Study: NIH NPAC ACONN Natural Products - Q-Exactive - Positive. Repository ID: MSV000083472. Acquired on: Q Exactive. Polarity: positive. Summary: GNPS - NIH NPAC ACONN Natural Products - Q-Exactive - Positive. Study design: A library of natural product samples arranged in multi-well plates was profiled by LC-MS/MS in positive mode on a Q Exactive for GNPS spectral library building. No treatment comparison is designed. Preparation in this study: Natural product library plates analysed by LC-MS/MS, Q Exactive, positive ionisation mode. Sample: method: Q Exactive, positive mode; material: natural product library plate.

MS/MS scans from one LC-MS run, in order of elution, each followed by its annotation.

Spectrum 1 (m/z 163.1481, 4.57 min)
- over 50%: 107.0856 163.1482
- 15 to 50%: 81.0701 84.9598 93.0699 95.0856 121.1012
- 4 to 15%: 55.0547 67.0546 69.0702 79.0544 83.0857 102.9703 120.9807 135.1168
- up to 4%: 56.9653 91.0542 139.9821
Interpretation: Ion formula C12H19+; adduct and structure open. (p = 0.99).
Annotated peaks: 55.0547 = C4H7+ | 67.0546 = C5H7+ (loss of C7H12) | 69.0702 = C5H9+ (loss of C7H10) | 79.0544 = C6H7+ (loss of C6H12) | 81.0701 = C6H9+ (loss of C6H10) | 83.0857 = C6H11+ (loss of C6H8) | 91.0542 = C7H7+ (loss of C5H12) | 93.0699 = C7H9+ (loss of C5H10) | 95.0856 = C7H11+ (loss of C5H8) | 107.0856 = C8H11+ (loss of C4H8) | 121.1012 = C9H13+ (loss of C3H6) | 135.1168 = C10H15+ (loss of C2H4) | 163.1482 = C12H19+ precursor

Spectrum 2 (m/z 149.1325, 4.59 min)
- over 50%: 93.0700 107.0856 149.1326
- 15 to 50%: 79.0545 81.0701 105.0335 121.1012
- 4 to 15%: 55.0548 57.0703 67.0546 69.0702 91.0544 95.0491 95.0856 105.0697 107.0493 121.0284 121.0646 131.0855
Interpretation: Ion formula C11H17+; adduct and structure open. (p = 1.00).
Annotated peaks: 55.0548 = C4H7+ (loss of C7H10) | 57.0703 = C4H9+ (loss of C7H8) | 67.0546 = C5H7+ (loss of C6H10) | 69.0702 = C5H9+ (loss of C6H8) | 79.0545 = C6H7+ (loss of C5H10) | 81.0701 = C6H9+ (loss of C5H8) | 91.0544 = C7H7+ (loss of C4H10) | 93.0700 = C7H9+ (loss of C4H8) | 95.0856 = C7H11+ (loss of C4H6) | 105.0697 = C8H9+ (loss of C3H8) | 107.0856 = C8H11+ (loss of C3H6) | 121.1012 = C9H13+ (loss of C2H4) | 149.1326 = C11H17+ precursor

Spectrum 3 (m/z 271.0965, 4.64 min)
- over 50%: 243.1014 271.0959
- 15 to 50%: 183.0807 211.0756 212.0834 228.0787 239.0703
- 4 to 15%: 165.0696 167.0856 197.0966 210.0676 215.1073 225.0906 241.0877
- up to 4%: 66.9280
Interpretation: Ion formula C16H15O4+; adduct and structure open. (p = 1.00).
Annotated peaks: 165.0696 = C13H9+ | 167.0856 = C13H11+ | 183.0807 = C13H11O+ (loss of C3H4O3) | 197.0966 = C14H13O+ (loss of C2H2O3) | 210.0676 = C14H10O2+• | 211.0756 = C14H11O2+ (loss of C2H4O2) | 212.0834 = C14H12O2+• | 215.1073 = C14H15O2+ (loss of C2O2) | 225.0906 = C15H13O2+ (loss of CH2O2) | 228.0787 = C14H12O3+• | 239.0703 = C15H11O3+ (loss of CH4O) | 243.1014 = C15H15O3+ (loss of CO) | 271.0959 = C16H15O4+ precursor

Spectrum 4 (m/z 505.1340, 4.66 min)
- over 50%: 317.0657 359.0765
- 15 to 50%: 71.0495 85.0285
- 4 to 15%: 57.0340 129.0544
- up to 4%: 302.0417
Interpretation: C24H25O12+; most likely C24H24O12 as [M+H]+. No structure assigned. (p = 1.00).
Annotated peaks: 57.0340 = C3H5O+ | 71.0495 = C4H7O+ | 85.0285 = C4H5O2+ | 129.0544 = C6H9O3+ | 317.0657 = C16H13O7+ | 359.0765 = C18H15O8+
Candidates for C24H24O12 [M+H]+, with the chance of each: COc1cc(O)c2c(=O)c(OC3OC(C)C(O)C(O)C3O)c(-c3ccc(O)cc3)oc2c1OC(C)=O (10%) | COc1cc(-c2oc3cc(O)cc(O)c3c(=O)c2OC2OC(C)C(O)C(O)C2O)ccc1OC(C)=O (in silico) (4%) | not listed (86%)

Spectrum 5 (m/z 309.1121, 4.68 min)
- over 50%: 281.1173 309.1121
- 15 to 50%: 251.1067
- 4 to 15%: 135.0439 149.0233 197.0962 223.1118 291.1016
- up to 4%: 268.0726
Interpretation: Ion formula C19H17O4+; adduct and structure open. (p = 1.00).
Annotated peaks: 135.0439 = C8H7O2+ | 149.0233 = C8H5O3+ | 197.0962 = C14H13O+ | 223.1118 = C16H15O+ (loss of C3H2O3) | 251.1067 = C17H15O2+ (loss of C2H2O2) | 281.1173 = C18H17O3+ (loss of CO) | 291.1016 = C19H15O3+ (loss of H2O) | 309.1121 = C19H17O4+ precursor
Candidates, with the chance of each: Cc1c(-c2ccc3c(c2)OCO3)oc2ccc(C(O)C(C)O)cc12 as [M+H-H2O]+ (12%) | CC=Cc1cc(O)c2oc(-c3ccc4c(c3)OCO4)c(C)c2c1 as [M+H]+ (in silico) (5%) | CC=Cc1cc(OC)c2oc(-c3ccc4c(c3)OCO4)cc2c1 as [M+H]+ (in silico) (5%) | not listed (78%)
